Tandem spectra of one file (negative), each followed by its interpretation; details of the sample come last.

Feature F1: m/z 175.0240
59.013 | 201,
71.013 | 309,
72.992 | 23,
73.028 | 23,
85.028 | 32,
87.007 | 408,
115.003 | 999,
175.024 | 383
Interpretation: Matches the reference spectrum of Ascorbic acid. Formula C6H8O6, ion [M-H]-, structure O=C1OC(C(O)CO)C(O)=C1O. Ambiguous: OCC(O)c1oc(O)c(O)c1O fits too. RT = 115 s CE 30.
Peaks: 59.013: C2H3O2- | 71.013: C3H3O2- | 72.992: C2HO3- | 73.028: C3H5O2- | 85.028: C4H5O2- (loss of C2H2O4) | 87.007: C3H3O3- (loss of C3H4O3) | 115.003: C4H3O4- (loss of C2H4O2) | 175.024: C6H7O6- precursor

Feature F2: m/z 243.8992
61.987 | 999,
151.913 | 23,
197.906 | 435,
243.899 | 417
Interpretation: No confident match or formula. RT = 118 s CE 30.

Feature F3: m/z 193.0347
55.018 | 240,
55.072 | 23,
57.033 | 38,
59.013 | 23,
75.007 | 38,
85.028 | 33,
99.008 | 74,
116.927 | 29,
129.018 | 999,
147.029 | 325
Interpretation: Ion formula C6H9O7-; adduct and structure open. RT = 120 s CE 30.
Peaks: 55.018: C3H3O- | 99.008: C4H3O3- (loss of C2H6O4) | 129.018: C5H5O4- (loss of CH2O2 + H2O) | 147.029: C5H7O5- (loss of CH2O2)

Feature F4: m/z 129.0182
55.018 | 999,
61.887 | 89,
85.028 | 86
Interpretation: Ion formula C5H5O4-; adduct and structure open. Possibly formed in the source. RT = 123 s CE 30.
Peaks: 55.018: C3H3O- (loss of C2H2O3) | 85.028: C4H5O2- (loss of CO2)

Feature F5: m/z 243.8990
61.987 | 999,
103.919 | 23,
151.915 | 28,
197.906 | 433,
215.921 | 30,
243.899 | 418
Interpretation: Unknown. RT = 128 s CE 30.

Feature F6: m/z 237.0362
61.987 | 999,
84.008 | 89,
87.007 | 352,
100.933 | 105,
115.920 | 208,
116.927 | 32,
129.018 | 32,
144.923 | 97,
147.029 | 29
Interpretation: Ion formula C6H9N2O8-; adduct and structure open. Class: Organooxygen compounds. RT = 130 s CE 30.
Peaks: 84.008: C3H2NO2- | 87.007: C3H3O3-

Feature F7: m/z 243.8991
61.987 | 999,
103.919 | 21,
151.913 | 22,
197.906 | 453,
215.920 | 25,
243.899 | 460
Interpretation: No annotation. RT = 132 s CE 30.

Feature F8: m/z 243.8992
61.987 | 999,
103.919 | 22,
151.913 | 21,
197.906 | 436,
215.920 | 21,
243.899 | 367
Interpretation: No annotation. RT = 135 s CE 30.

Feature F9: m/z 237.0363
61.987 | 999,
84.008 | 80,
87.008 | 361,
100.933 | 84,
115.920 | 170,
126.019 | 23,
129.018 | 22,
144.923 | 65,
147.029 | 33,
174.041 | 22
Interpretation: Ion formula C6H9N2O8-; adduct and structure open. RT = 137 s CE 30.
Peaks: 84.008: C3H2NO2- | 87.008: C3H3O3-

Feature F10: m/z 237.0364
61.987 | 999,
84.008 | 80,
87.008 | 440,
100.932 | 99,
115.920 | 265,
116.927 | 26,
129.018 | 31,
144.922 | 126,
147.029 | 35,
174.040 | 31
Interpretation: Ion formula C6H9N2O8-; adduct and structure open. RT = 141 s CE 30.
Peaks: 84.008: C3H2NO2- | 87.008: C3H3O3-

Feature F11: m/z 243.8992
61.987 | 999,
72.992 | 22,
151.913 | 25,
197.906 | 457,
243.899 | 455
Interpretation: Not annotated. RT = 166 s CE 30.

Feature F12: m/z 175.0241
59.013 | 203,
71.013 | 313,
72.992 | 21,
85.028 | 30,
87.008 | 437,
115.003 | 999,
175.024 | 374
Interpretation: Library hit: Ascorbic acid; C6H8O6; [M-H]-; O=C1OC(C(O)CO)C(O)=C1O. Ambiguous: OCC(O)c1oc(O)c(O)c1O fits too. RT = 167 s CE 30.
Peaks: 59.013: C2H3O2- | 71.013: C3H3O2- | 72.992: C2HO3- | 85.028: C4H5O2- (loss of C2H2O4) | 87.008: C3H3O3- (loss of C3H4O3) | 115.003: C4H3O4- (loss of C2H4O2) | 175.024: C6H7O6- precursor

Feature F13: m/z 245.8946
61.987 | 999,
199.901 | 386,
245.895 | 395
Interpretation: No annotation. RT = 173 s CE 30.

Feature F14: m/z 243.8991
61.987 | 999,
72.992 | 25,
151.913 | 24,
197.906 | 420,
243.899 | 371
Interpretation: No confident match or formula. RT = 173 s CE 30.

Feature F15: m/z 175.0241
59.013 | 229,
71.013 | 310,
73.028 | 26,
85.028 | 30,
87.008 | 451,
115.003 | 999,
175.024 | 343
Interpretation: Level 2: Ascorbic acid | C6H8O6 | [M-H]- | O=C1OC(C(O)CO)C(O)=C1O The spectrum does not separate it from OCC(O)c1oc(O)c(O)c1O. RT = 174 s CE 30.
Peaks: 59.013: C2H3O2- | 71.013: C3H3O2- | 73.028: C3H5O2- | 85.028: C4H5O2- (loss of C2H2O4) | 87.008: C3H3O3- (loss of C3H4O3) | 115.003: C4H3O4- (loss of C2H4O2) | 175.024: C6H7O6- precursor

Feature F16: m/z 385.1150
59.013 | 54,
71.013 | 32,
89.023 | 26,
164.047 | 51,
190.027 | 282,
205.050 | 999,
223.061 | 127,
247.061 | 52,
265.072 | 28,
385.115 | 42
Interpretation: C17H21O10-; most likely C17H22O10 as [M-H]-. No structure assigned. Class: Cinnamic acids and derivatives. RT = 174 s CE 30.
Peaks: 59.013: C2H3O2- | 205.050: C11H9O4- | 223.061: C11H11O5- | 247.061: C13H11O5- | 385.115: C17H21O10- precursor
Possible structures for C17H22O10 [M-H]- (probability): Sinapoylhexoside, COc1cc(C=CC(=O)OC2OC(CO)C(O)C(O)C2O)cc(OC)c1O: 0.22 | COc1cc(C=CC(=O)OC2C(O)OC(CO)C(O)C2O)cc(OC)c1O (in silico): 0.12 | COc1cc(C=CC(=O)OC2C(O)C(O)OC(CO)C2O)cc(OC)c1O: 0.04 | COc1cc(C=CC(=O)OCC2OC(O)C(O)C(O)C2O)cc(OC)c1O: 0.03 | other: 0.59

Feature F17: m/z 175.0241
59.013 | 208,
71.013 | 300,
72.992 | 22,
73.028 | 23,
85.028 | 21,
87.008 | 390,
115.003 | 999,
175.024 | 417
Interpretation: Putatively Ascorbic acid (C6H8O6, [M-H]-): O=C1OC(C(O)CO)C(O)=C1O Alternative with the same formula: OCC(O)c1oc(O)c(O)c1O. RT = 177 s CE 30.
Peaks: 59.013: C2H3O2- | 71.013: C3H3O2- | 72.992: C2HO3- | 73.028: C3H5O2- | 85.028: C4H5O2- (loss of C2H2O4) | 87.008: C3H3O3- (loss of C3H4O3) | 115.003: C4H3O4- (loss of C2H4O2) | 175.024: C6H7O6- precursor

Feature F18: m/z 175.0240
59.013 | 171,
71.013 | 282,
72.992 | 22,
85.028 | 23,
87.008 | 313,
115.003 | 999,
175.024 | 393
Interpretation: [M-H]- of Ascorbic acid (C6H8O6); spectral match. O=C1OC(C(O)CO)C(O)=C1O The isomer OCC(O)c1oc(O)c(O)c1O fits about as well. RT = 181 s CE 30.
Peaks: 59.013: C2H3O2- | 71.013: C3H3O2- | 72.992: C2HO3- | 85.028: C4H5O2- (loss of C2H2O4) | 87.008: C3H3O3- (loss of C3H4O3) | 115.003: C4H3O4- (loss of C2H4O2) | 175.024: C6H7O6- precursor

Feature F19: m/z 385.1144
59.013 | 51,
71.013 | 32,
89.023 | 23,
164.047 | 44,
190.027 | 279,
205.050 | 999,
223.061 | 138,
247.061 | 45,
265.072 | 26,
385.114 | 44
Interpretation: C17H21O10-; most likely C17H22O10 as [M-H]-. No structure assigned. RT = 181 s CE 30.
Peaks: 59.013: C2H3O2- | 205.050: C11H9O4- | 223.061: C11H11O5- | 247.061: C13H11O5- | 385.114: C17H21O10- precursor
Possible structures for C17H22O10 [M-H]- (probability): Sinapoylhexoside, COc1cc(C=CC(=O)OC2OC(CO)C(O)C(O)C2O)cc(OC)c1O: 0.22 | COc1cc(C=CC(=O)OC2C(O)OC(CO)C(O)C2O)cc(OC)c1O (in silico): 0.12 | COc1cc(C=CC(=O)OC2C(O)C(O)OC(CO)C2O)cc(OC)c1O: 0.04 | COc1cc(C=CC(=O)OCC2OC(O)C(O)C(O)C2O)cc(OC)c1O: 0.03 | other: 0.59

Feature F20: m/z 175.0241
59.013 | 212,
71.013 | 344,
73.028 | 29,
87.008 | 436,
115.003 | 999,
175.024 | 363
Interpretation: Putatively Ascorbic acid (C6H8O6, [M-H]-): O=C1OC(C(O)CO)C(O)=C1O The isomer OCC(O)c1oc(O)c(O)c1O fits about as well. RT = 185 s CE 30.
Peaks: 59.013: C2H3O2- | 71.013: C3H3O2- | 73.028: C3H5O2- | 87.008: C3H3O3- (loss of C3H4O3) | 115.003: C4H3O4- (loss of C2H4O2) | 175.024: C6H7O6- precursor

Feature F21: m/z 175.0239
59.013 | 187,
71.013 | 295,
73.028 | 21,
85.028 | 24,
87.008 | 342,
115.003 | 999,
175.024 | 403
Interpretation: C6H8O6, seen as [M-H]-. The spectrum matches Ascorbic acid, C1(C(O)CO)OC(=O)C(O)=C1O (MSI level 2). Could also be OCC(O)c1oc(O)c(O)c1O. RT = 188 s CE 30.
Peaks: 59.013: C2H3O2- | 71.013: C3H3O2- | 73.028: C3H5O2- | 85.028: C4H5O2- (loss of C2H2O4) | 87.008: C3H3O3- (loss of C3H4O3) | 115.003: C4H3O4- (loss of C2H4O2) | 175.024: C6H7O6- precursor

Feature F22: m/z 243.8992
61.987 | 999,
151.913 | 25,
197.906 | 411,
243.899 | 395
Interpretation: No annotation. RT = 190 s CE 30.

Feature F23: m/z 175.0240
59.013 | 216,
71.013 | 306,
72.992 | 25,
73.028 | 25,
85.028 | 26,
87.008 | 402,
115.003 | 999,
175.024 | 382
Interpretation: Ascorbic acid, C6H8O6, [M-H]-, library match (level 2). SMILES O=C1OC(C(O)CO)C(O)=C1O Ambiguous: OCC(O)c1oc(O)c(O)c1O fits too. RT = 192 s CE 30.
Peaks: 59.013: C2H3O2- | 71.013: C3H3O2- | 72.992: C2HO3- | 73.028: C3H5O2- | 85.028: C4H5O2- (loss of C2H2O4) | 87.008: C3H3O3- (loss of C3H4O3) | 115.003: C4H3O4- (loss of C2H4O2) | 175.024: C6H7O6- precursor

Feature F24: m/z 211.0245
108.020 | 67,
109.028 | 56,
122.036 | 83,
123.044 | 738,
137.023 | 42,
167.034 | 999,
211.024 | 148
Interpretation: C9H7O6-; most likely C9H8O6 as [M-H]-. No structure assigned. RT = 192 s CE 30.
Peaks: 109.028: C6H5O2- | 123.044: C7H7O2- (loss of C2O4) | 137.023: C7H5O3- (loss of C2H2O3) | 167.034: C8H7O4- (loss of CO2) | 211.024: C9H7O6- precursor
Possible structures for C9H8O6 [M-H]- (probability): 4-(carboxymethyl)-2,5-dihydroxybenzoic acid, O=C(O)Cc1cc(O)c(C(=O)O)cc1O: 0.35 | O=C(O)C(C(=O)O)c1ccc(O)c(O)c1 (in silico): 0.06 | 2-(carboxymethyl)-4,5-dihydroxybenzoic acid, O=C(O)Cc1cc(O)c(O)cc1C(=O)O: 0.05 | other: 0.54

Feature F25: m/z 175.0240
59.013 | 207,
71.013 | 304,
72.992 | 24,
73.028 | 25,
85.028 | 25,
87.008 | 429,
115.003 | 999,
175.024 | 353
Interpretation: Putatively Ascorbic acid (C6H8O6, [M-H]-): O=C1OC(C(O)CO)C(O)=C1O Alternative with the same formula: OCC(O)c1oc(O)c(O)c1O. RT = 195 s CE 30.
Peaks: 59.013: C2H3O2- | 71.013: C3H3O2- | 72.992: C2HO3- | 73.028: C3H5O2- | 85.028: C4H5O2- (loss of C2H2O4) | 87.008: C3H3O3- (loss of C3H4O3) | 115.003: C4H3O4- (loss of C2H4O2) | 175.024: C6H7O6- precursor

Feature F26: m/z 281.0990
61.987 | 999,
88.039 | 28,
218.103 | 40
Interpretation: Ion formula C9H17N2O8-; adduct and structure open. RT = 196 s CE 30.

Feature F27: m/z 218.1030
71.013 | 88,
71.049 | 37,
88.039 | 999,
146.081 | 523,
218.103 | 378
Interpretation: Putatively pantothenic acid (C9H17NO5, [M-H]-): CC(C)(CO)C(O)C(=O)NCCC(=O)O Regioisomers cannot be ruled out by MS2. RT = 197 s CE 30.
Peaks: 71.013: C3H3O2- | 71.049: C4H7O- | 88.039: C3H6NO2- | 146.081: C6H12NO3- (loss of C3H4O2) | 218.103: C9H16NO5- precursor

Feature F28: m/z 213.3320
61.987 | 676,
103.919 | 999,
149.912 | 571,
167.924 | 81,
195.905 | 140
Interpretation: Unknown. RT = 198 s CE 30.

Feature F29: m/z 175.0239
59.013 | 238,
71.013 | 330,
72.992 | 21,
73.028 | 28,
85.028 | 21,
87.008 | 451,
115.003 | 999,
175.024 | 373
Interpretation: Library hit: Ascorbic acid; C6H8O6; [M-H]-; O=C1OC(C(O)CO)C(O)=C1O. Ambiguous: OCC(O)c1oc(O)c(O)c1O fits too. RT = 199 s CE 30.
Peaks: 59.013: C2H3O2- | 71.013: C3H3O2- | 72.992: C2HO3- | 73.028: C3H5O2- | 85.028: C4H5O2- (loss of C2H2O4) | 87.008: C3H3O3- (loss of C3H4O3) | 115.003: C4H3O4- (loss of C2H4O2) | 175.024: C6H7O6- precursor

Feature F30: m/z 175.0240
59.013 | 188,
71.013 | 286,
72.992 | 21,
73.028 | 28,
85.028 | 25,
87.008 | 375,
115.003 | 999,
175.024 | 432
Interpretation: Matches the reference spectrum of Ascorbic acid. Formula C6H8O6, ion [M-H]-, structure OC1=C(O)C(C(O)CO)OC1=O. Ambiguous: OCC(O)c1oc(O)c(O)c1O fits too. RT = 202 s CE 30.
Peaks: 59.013: C2H3O2- | 71.013: C3H3O2- | 72.992: C2HO3- | 73.028: C3H5O2- | 85.028: C4H5O2- (loss of C2H2O4) | 87.008: C3H3O3- (loss of C3H4O3) | 115.003: C4H3O4- (loss of C2H4O2) | 175.024: C6H7O6- precursor

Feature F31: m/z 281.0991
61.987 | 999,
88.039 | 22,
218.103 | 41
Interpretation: Ion formula C9H17N2O8-; adduct and structure open. RT = 203 s CE 30.

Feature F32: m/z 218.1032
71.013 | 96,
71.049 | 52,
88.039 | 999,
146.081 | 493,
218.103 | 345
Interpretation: pantothenic acid, CC(C)(CO)C(O)C(=O)NCCC(=O)O; C9H17NO5, [M-H]-. No standard was run. RT = 204 s CE 30.
Peaks: 71.013: C3H3O2- | 71.049: C4H7O- | 88.039: C3H6NO2- | 146.081: C6H12NO3- (loss of C3H4O2) | 218.103: C9H16NO5- precursor
Possible structures for C9H17NO5 [M-H]- (probability): pantothenic acid, CC(C)(CO)C(O)C(=O)NCCC(=O)O: 0.97 | other: 0.03

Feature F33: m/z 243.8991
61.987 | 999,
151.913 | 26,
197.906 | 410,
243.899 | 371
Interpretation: Not annotated. RT = 205 s CE 30.

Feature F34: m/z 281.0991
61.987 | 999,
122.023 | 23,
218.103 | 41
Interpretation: Ion formula C9H17N2O8-; adduct and structure open. RT = 206 s CE 30.

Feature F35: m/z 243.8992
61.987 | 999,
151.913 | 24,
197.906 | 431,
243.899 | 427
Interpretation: Unassigned. RT = 208 s CE 30.

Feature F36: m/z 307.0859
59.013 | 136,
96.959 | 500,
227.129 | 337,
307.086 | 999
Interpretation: C12H19O7S-; most likely C12H20O7S as [M-H]-. No structure assigned. RT = 214 s CE 30.
Peaks: 59.013: C2H3O2- | 96.959: HO4S- | 227.129: C12H19O4- (loss of SO3) | 307.086: C12H19O7S- precursor
Possible structures for C12H20O7S [M-H]- (probability): 11-sulfooxy-9,10-dihydrojasmonic acid, CC(CCCC1C(=O)CCC1CC(=O)O)OS(=O)(=O)O: 0.16 | 12-sulfooxy-9,10-dihydrojasmonic acid, O=C(O)CC1CCC(=O)C1CCCCCOS(=O)(=O)O: 0.06 | other: 0.78

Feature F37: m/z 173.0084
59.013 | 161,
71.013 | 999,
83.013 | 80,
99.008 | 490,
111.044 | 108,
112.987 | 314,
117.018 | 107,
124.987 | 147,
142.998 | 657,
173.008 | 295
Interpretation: [M-H]- of Dehydroascorbic acid (C6H6O6); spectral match. O=C1OC(C(O)CO)C(=O)C1=O. RT = 214 s CE 30.
Peaks: 59.013: C2H3O2- acetate or sugar cross-ring ion | 71.013: C3H3O2- | 83.013: C4H3O2- (loss of C2H2O4) | 99.008: C4H3O3- (loss of C2H2O3) | 112.987: C4HO4- (loss of C2H4O2) | 142.998: C5H3O5- (loss of CH2O) | 173.008: C6H5O6- precursor

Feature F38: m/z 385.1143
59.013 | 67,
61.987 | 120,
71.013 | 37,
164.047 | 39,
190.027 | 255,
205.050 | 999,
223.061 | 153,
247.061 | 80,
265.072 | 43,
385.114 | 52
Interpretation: Ion formula C17H21O10-; adduct and structure open. Class: Cinnamic acids and derivatives. RT = 216 s CE 30.
Peaks: 59.013: C2H3O2- | 205.050: C11H9O4- | 223.061: C11H11O5- | 247.061: C13H11O5- | 265.072: C13H13O6- | 385.114: C17H21O10- precursor

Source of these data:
Source: Arabidopsis thaliana
MS platform: Thermo Q Exactive HF hybrid Orbitrap
Sample: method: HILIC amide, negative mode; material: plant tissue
Title: Arabidopsis Nit1 knockout metabolomics
